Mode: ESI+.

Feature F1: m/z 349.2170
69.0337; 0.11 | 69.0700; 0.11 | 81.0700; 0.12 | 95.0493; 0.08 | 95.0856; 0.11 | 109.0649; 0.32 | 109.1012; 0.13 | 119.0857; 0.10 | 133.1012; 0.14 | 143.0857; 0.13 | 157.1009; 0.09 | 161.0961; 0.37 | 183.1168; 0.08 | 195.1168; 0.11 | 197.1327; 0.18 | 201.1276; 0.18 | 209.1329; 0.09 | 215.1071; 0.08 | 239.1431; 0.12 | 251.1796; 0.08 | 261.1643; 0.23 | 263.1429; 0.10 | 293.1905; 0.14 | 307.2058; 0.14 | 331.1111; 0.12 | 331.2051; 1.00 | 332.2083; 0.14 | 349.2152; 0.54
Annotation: The ion is best explained as C24H29O2+. tR 434 s.
Annotated peaks: 349.2152 precursor; 331.2051 C24H27O+; 307.2058 C22H27O+; 293.1905 C21H25O+; 263.1429 C19H19O+; 261.1643 C20H21+; 251.1796 C19H23+; 239.1431 C17H19O+; 215.1071 C14H15O2+; 209.1329 C16H17+; 201.1276 C14H17O+; 197.1327 C15H17+; 195.1168 C15H15+; 183.1168 C14H15+; 161.0961 C11H13O+; 157.1009 C12H13+; 143.0857 C11H11+; 133.1012 C10H13+; 119.0857 C9H11+; 109.1012 C8H13+; 109.0649 C7H9O+; 95.0856 C7H11+; 95.0493 C6H7O+; 81.0700 C6H9+; 69.0700 C5H9+; 69.0337 C4H5O+

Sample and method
Source: Alternaria
Acquired on: Q Exactive
Preparation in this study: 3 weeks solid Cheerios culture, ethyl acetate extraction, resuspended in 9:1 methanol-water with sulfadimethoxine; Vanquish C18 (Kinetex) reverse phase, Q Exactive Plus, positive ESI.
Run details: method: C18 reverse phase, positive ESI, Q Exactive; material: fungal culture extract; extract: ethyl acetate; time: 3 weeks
Dataset: Chemical and Genetic Fungal Diversity
